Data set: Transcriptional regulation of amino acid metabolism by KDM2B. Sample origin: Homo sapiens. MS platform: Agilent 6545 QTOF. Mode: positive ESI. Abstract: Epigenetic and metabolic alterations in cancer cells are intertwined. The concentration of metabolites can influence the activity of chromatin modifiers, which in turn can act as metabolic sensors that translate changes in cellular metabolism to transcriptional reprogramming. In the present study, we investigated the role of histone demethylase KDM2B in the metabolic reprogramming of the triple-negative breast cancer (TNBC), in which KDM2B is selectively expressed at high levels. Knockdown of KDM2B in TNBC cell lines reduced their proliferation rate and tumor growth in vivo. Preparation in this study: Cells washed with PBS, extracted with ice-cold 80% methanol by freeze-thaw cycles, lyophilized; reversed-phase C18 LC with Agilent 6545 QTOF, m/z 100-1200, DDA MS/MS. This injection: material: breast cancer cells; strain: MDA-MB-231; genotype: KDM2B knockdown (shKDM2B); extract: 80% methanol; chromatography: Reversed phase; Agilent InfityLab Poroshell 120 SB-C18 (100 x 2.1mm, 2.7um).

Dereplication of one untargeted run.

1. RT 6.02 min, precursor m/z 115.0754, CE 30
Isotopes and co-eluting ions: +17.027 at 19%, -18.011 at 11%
Large: 69.0707 [C5H9+ (CH2O2 lost)], 97.0654 [C6H9O+ (H2O lost)]. Medium: 73.0657 [C4H9O+ (C2H2O lost)], 115.0751 [C6H11O2+ precursor], 79.0549 [C6H7+ (2 H2O lost)], 96.0815, 70.0656. Small: 88.0761.
Best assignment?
Likely formula C6H10O2 ([M+H]+, ion C6H11O2+). Likely class: Lactones.

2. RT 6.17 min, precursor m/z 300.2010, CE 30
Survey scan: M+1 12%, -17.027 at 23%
Large: 89.0604 [C4H9O2+ (*CCOCCO)], 133.0863 [C6H13O3+ (*CCOCCOCCO)]. Medium: 177.1129, 283.1769 [C12H27O7+ (NH3 lost)]. Small: 69.9150.
Best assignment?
C12H26O7, seen as [M+NH4]+; assigned to Hexaethylene glycol, OCCOCCOCCOCCOCCOCCO. Likely class: Organooxygen compounds.
Possible structures for C12H26O7 [M+NH4]+ (probability): Hexaethylene glycol, OCCOCCOCCOCCOCCOCCO, p=0.94; not listed, p=0.06

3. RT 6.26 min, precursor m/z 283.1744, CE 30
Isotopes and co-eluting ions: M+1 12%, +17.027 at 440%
Large: 89.0604 [C4H9O2+ (*CCOCCO)], 133.0863 [C6H13O3+ (*CCOCCOCCO)].
Which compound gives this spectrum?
C12H26O7, seen as [M+H]+; assigned to Hexaethylene glycol, OCCOCCOCCOCCOCCOCCO. Likely class: Organooxygen compounds.
Possible structures for C12H26O7 [M+H]+ (probability): Hexaethylene glycol, OCCOCCOCCOCCOCCOCCO, p=0.91; not listed, p=0.09

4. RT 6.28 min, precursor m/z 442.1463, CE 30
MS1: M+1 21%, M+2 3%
Large: 295.0927 [C13H15N2O6+]. Medium: 313.1038, 296.0954.
Annotation?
[M+H]+ of folic acid (C19H19N7O6); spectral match. Nc1nc(=O)c2nc(CNc3ccc(C(=O)NC(CCC(=O)O)C(=O)O)cc3)cnc2[nH]1. Class: Organic acids and derivatives > Carboxylic acids and derivatives.

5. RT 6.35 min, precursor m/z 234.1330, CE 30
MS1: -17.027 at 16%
Large: 104.0714 [C4H10NO2+], 86.0969 [C5H12N+]. Medium: 216.1230 [C10H18NO4+ (H2O lost)], 202.1079 [C9H16NO4+ (CH4O lost)], 234.1322 [C10H20NO5+ precursor], 184.0982 [C9H14NO3+ (CH6O2 lost)], 199.0977 [C10H15O4+ (H2O + NH3 lost)], 171.1023 [C9H15O3+ (CH5NO2 lost)], 130.0508 [C5H8NO3+], 103.0756 [C5H11O2+], 72.0451 [C3H6NO+], 97.0653 [C6H9O+], 198.1130 [C10H16NO3+ (2 H2O lost)], 153.0920 [C9H13O2+ (CH7NO3 lost)]. Small: 88.0402 [C3H6NO2+], 111.0806 [C7H11O+].
Best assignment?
Composition C10H20NO5+; not identified further. Likely class: Carboxylic acids and derivatives.

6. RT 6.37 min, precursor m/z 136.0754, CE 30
Large: 91.0550 [C7H7+ (CH3NO lost)], 84.9604. Medium: 107.0501 [C7H7O+ (CH3N lost)], 95.0492 [C6H7O+ (C2H3N lost)], 72.9230.
Best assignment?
Composition C8H10NO+; not identified further.

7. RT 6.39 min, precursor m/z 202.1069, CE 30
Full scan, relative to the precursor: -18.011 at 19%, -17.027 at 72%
Large: 202.1079 [C9H16NO4+ precursor], 184.0978 [C9H14NO3+ (H2O lost)], 160.0966 [C7H14NO3+ (C2H2O lost)], 116.0340 [C4H6NO3+ (C5H10O lost)], 142.0865 [C7H12NO2+ (C2H4O2 lost)], 72.0451 [C3H6NO+], 98.0237 [C4H4NO2+], 174.1131 [C8H16NO3+ (CO lost)], 124.0760 [C7H10NO+ (C2H6O3 lost)], 100.0398 [C4H6NO2+], 73.0294 [C3H5O2+], 87.0812 [C5H11O+], 114.0552 [C5H8NO2+ (C4H8O2 lost)], 86.0969 [C5H12N+], 97.0653 [C6H9O+]. Medium: 69.0706 [C5H9+], 57.0708 [C4H9+], 113.0601 [C6H9O2+ (C3H7NO2 lost)], 132.1017 [C6H14NO2+ (C3H2O2 lost)], 125.0593 [C7H9O2+ (C2H7NO2 lost)], 85.0659 [C5H9O+], 167.0698.
What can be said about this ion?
Composition C9H16NO4+; not identified further. Likely class: Organooxygen compounds.

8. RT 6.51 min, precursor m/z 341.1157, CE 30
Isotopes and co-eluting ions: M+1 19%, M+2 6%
Large: 192.1017 [C11H14NO2+], 146.0973 [C10H12N+], 295.1118 [C14H19N2O3S+ (CH2O2 lost)]. Medium: 193.1060, 277.1024 [C14H17N2O2S+ (CH2O2 + H2O lost)], 224.0740 [C11H14NO2S+], 120.0808 [C8H10N+]. Small: 296.1147.
Annotation?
Likely formula C15H20N2O5S ([M+H]+, ion C15H21N2O5S+). Likely class: Carboxylic acids and derivatives.
Possible structures for C15H20N2O5S [M+H]+ (probability): CC(NC(Cc1ccccc1)C(=O)O)C(=O)NC(CS)C(=O)O (in silico), p=0.15; CC(NC(Cc1ccccc1)C(=O)NC(CS)C(=O)O)C(=O)O (in silico), p=0.04; not listed, p=0.81

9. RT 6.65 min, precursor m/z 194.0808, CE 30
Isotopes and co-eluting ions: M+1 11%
Large: 91.0550 [C7H7+ benzyl/tropylium], 76.0400 [C2H6NO2+].
Annotation?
C10H11NO3, seen as [M+H]+; assigned to Phenylacetylglycine, O=C(O)CNC(=O)Cc1ccccc1. Likely class: Carboxylic acids and derivatives.
Possible structures for C10H11NO3 [M+H]+ (probability): Phenylacetylglycine, O=C(O)CNC(=O)Cc1ccccc1, p=0.93; not listed, p=0.07

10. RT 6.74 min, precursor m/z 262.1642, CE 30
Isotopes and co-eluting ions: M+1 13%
Large: 169.0868 [C9H13O3+ (C3H11NO2 lost)], 123.0802 [C8H11O+], 101.0602 [C5H9O2+], 153.0542, 167.0698, 199.0954, 116.0709, 109.0645 [C7H9O+], 120.0811, 185.0805 [C9H13O4+ (C3H11NO lost)], 227.0920, 209.0799, 179.1173, 215.9124, 97.0653 [C6H9O+], 121.1009 [C9H13+], 248.9049, 95.8684, 118.8919, 57.0708 [C4H9+], 89.8694.
What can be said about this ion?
Composition C12H24NO5+; not identified further.

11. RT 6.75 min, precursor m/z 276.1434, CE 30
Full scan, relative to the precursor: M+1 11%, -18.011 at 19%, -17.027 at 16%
Large: 139.0749 [C8H11O2+], 155.0710 [C8H11O3+], 241.1077 [C12H17O5+ (H2O + NH3 lost)], 201.0764 [C9H13O5+ (C3H9NO lost)], 115.0763 [C6H11O2+], 195.1012 [C11H15O3+ (CH7NO3 lost)], 235.1691, 181.0865 [C10H13O3+ (C2H9NO3 lost)], 153.0901, 223.0949, 123.0802 [C8H11O+], 57.0708 [C4H9+], 213.1114, 109.0656 [C7H9O+], 101.0602 [C5H9O2+]. Medium: 239.1806, 205.7930, 227.1764.
Annotation?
Likely formula C12H18O6 ([M+NH4]+, ion C12H22NO6+).

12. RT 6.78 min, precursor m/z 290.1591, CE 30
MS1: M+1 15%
Large: 169.0865 [C9H13O3+], 127.0755 [C7H11O2+], 227.1274. Medium: 101.0601 [C5H9O2+], 167.1065 [C10H15O2+], 139.1124 [C9H15O+], 185.1184 [C10H17O3+], 111.0440 [C6H7O2+], 109.0653 [C7H9O+], 255.1229 [C13H19O5+ (H2O + NH3 lost)], 237.1131 [C13H17O4+ (2 H2O + NH3 lost)], 157.1217, 209.1169. Small: 273.1336 [C13H21O6+ (NH3 lost)].
Best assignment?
Likely formula C13H20O6 ([M+NH4]+, ion C13H24NO6+).
Possible structures for C13H20O6 [M+NH4]+ (probability): 6,8-dioxotridecanedioic acid, O=C(O)CCCCC(=O)CC(=O)CCCCC(=O)O, p=0.05; CCC1CC(=O)OC(C)CC(=O)OC(C)CC(=O)O1, p=0.03; CC(C)(CC(=O)CC(=O)CC(C)(C)C(=O)O)C(=O)O (in silico), p=0.03; not listed, p=0.89

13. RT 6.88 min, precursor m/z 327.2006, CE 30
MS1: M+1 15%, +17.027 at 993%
Large: 89.0603 [C4H9O2+ (*CCOCCO)], 133.0863 [C6H13O3+ (*CCOCCOCCO)], 98.9844. Small: 177.1128 [C8H17O4+ (*CCOCCOCCOCCO)], 174.9928.
Best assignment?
C14H30O8, seen as [M+H]+; assigned to heptaethylene glycol, OCCOCCOCCOCCOCCOCCOCCO. Likely class: Organooxygen compounds.
Possible structures for C14H30O8 [M+H]+ (probability): heptaethylene glycol, OCCOCCOCCOCCOCCOCCOCCO, p=0.96; not listed, p=0.04

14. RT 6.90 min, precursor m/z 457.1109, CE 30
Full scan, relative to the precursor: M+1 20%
Large: 359.1355 [C17H19N4O5+ (*CC(O)C(O)C(O)Cn1c2nc(=O)nc(O)c-2nc2cc(C)c(C)cc21)], 439.1035 [C17H20N4O8P+ (H2O lost)], 243.0869, 396.0994, 117.0544 [C5H9O3+]. Medium: 414.1052, 341.1222, 421.0879, 81.0341 [C5H5O+], 377.1447, 99.0445 [C5H7O2+], 440.0999, 457.1123 [C17H22N4O9P+ precursor], 360.1378, 397.0798. Small: 218.0923, 57.0345 [C3H5O+], 244.0930.
What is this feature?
Level 2: flavin mononucleotide | C17H21N4O9P | [M+H]+ | Cc1cc2nc3c(O)nc(=O)nc-3n(CC(O)C(O)C(O)COP(=O)(O)O)c2cc1C. Belongs to Flavin nucleotides.

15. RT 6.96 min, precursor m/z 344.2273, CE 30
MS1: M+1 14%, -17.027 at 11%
Large: 89.0603 [C4H9O2+ (*CCOCCO)], 133.0863 [C6H13O3+ (*CCOCCOCCO)]. Medium: 177.1130 [C8H17O4+ (*CCOCCOCCOCCO)], 327.1992.
What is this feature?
C14H30O8, seen as [M+NH4]+; assigned to heptaethylene glycol, OCCOCCOCCOCCOCCOCCOCCO. Likely class: Organooxygen compounds.
Possible structures for C14H30O8 [M+NH4]+ (probability): heptaethylene glycol, OCCOCCOCCOCCOCCOCCOCCO, p=0.96; not listed, p=0.04

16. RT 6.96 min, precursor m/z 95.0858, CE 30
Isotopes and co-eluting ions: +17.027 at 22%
Large: 95.0860 [C7H11+ precursor], 67.0551 [C5H7+ (C2H4 lost)], 55.0551 [C4H7+ (C3H4 lost)]. Medium: 93.0706, 68.0503. Small: 65.0394 [C5H5+ (C2H6 lost)], 55.9603.
What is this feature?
Composition C7H11+; not identified further.

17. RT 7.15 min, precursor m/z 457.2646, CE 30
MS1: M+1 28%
Large: 211.1449 [C11H19N2O2+], 344.1846, 183.1492 [C10H19N2O+], 70.0660 [C4H8N+], 86.0969 [C5H12N+]. Medium: 247.1299 [C10H19N2O5+], 212.1469, 345.1862, 184.1526, 126.0561 [C6H8NO2+]. Small: 457.2671 [C21H37N4O7+ precursor].
Best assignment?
Likely formula C21H36N4O7 ([M+H]+, ion C21H37N4O7+).

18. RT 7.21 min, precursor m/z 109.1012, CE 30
Large: 109.1011 [C8H13+ precursor], 67.0551 [C5H7+ (C3H6 lost)], 81.0706 [C6H9+ (C2H4 lost)]. Medium: 79.0549 [C6H7+ (C2H6 lost)], 72.9218, 80.0502, 102.0805.
What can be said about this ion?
Composition C8H13+; not identified further.

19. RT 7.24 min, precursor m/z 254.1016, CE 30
Large: 120.0809 [C8H10N+], 208.0965 [C11H14NO3+ (CH2O2 lost)]. Medium: 161.0960 [C11H13O+ (CH3NO4 lost)], 88.0401 [C3H6NO2+], 192.1018 [C11H14NO2+ (CH2O3 lost)], 166.0869 [C9H12NO2+ (C3H4O3 lost)], 180.0669 [C9H10NO3+ (C3H6O2 lost)], 98.9844. Small: 111.0442 [C6H7O2+].
What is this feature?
Likely formula C12H15NO5 ([M+H]+, ion C12H16NO5+). Likely class: Carboxylic acids and derivatives.
Possible structures for C12H15NO5 [M+H]+ (probability): O=C(NC(Cc1ccccc1)C(=O)O)C(O)CO (in silico), p=0.14; not listed, p=0.86

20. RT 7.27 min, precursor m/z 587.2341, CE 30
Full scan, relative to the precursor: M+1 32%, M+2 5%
Large: 136.0758 [C8H10NO+], 265.1164, 277.1164, 166.0868 [C9H12NO2+], 293.1121, 231.1144 [C13H15N2O2+]. Medium: 120.0808 [C8H10N+], 102.0549 [C4H8NO2+], 202.0863 [C12H12NO2+], 241.0828 [C10H13N2O5+], 266.1223, 278.1208, 259.0921.
Annotation?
Composition C28H35N4O10+; not identified further.

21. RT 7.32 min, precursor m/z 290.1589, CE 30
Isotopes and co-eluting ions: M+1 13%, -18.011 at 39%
Large: 169.0867 [C9H13O3+], 127.0757 [C7H11O2+], 227.1272. Medium: 101.0602 [C5H9O2+], 167.1064 [C10H15O2+], 139.1124 [C9H15O+], 185.1164, 111.0444 [C6H7O2+], 237.1130 [C13H17O4+ (2 H2O + NH3 lost)], 255.1234 [C13H19O5+ (H2O + NH3 lost)], 109.0656 [C7H9O+], 209.1175 [C12H17O3+ (CH7NO3 lost)], 273.1342 [C13H21O6+ (NH3 lost)]. Small: 121.1009 [C9H13+].
Identity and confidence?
Likely formula C13H20O6 ([M+NH4]+, ion C13H24NO6+).
Possible structures for C13H20O6 [M+NH4]+ (probability): 6,8-dioxotridecanedioic acid, O=C(O)CCCCC(=O)CC(=O)CCCCC(=O)O, p=0.05; CCC1CC(=O)OC(C)CC(=O)OC(C)CC(=O)O1, p=0.03; CC(C)(CC(=O)CC(=O)CC(C)(C)C(=O)O)C(=O)O (in silico), p=0.03; not listed, p=0.89

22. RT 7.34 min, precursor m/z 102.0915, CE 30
Large: 74.0970 [C4H12N+ (CO lost)], 58.0659 [C3H8N+ (C2H4O lost)], 85.0288, 72.0817 [C4H10N+ (CH2O lost)]. Medium: 87.0681, 60.0451 [C2H6NO+ (C3H6 lost)], 57.0708 [C4H9+ (CH3NO lost)], 56.0502 [C3H6N+ (C2H6O lost)]. Small: 71.0498 [C4H7O+ (CH5N lost)].
Best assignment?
Composition C5H12NO+; not identified further.

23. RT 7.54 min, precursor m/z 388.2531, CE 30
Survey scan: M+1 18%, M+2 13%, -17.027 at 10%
Large: 89.0604 [C4H9O2+ (*CCOCCO)], 133.0863 [C6H13O3+ (*CCOCCOCCO)]. Medium: 177.1129 [C8H17O4+ (*CCOCCOCCOCCO)].
Best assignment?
C16H34O9, seen as [M+NH4]+; assigned to Octaethylene glycol, OCCOCCOCCOCCOCCOCCOCCOCCO. Likely class: Organooxygen compounds.
Possible structures for C16H34O9 [M+NH4]+ (probability): Octaethylene glycol, OCCOCCOCCOCCOCCOCCOCCOCCO, p=0.91; not listed, p=0.09

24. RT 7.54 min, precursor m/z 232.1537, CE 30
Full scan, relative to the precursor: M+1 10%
Large: 179.1068 [C11H15O2+ (2 H2O + NH3 lost)], 174.1274, 189.1390, 169.0868 [C9H13O3+ (C2H9NO lost)], 58.0659, 115.0763 [C6H11O2+], 197.1172 [C11H17O3+ (H2O + NH3 lost)], 109.0645 [C7H9O+], 158.0266, 123.0802 [C8H11O+], 151.1118 [C10H15O+ (CH7NO3 lost)]. Medium: 124.0835, 176.1468, 94.0664.
Best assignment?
Composition C11H22NO4+; not identified further.

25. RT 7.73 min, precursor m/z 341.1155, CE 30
Large: 148.0426 [C5H10NO2S+]. Medium: 102.0375 [C4H8NS+], 166.0868 [C9H12NO2+], 295.1120 [C14H19N2O3S+ (CH2O2 lost)], 120.0811 [C8H10N+], 224.0747 [C11H14NO2S+], 131.0169 [C5H7O2S+].
Which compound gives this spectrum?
Likely formula C15H20N2O5S ([M+H]+, ion C15H21N2O5S+). Likely class: Carboxylic acids and derivatives.
Possible structures for C15H20N2O5S [M+H]+ (probability): CC(NC(CS)C(=O)O)C(=O)NC(Cc1ccccc1)C(=O)O (in silico), p=0.07; CC(NC(CS)C(=O)NC(Cc1ccccc1)C(=O)O)C(=O)O (in silico), p=0.06; not listed, p=0.87
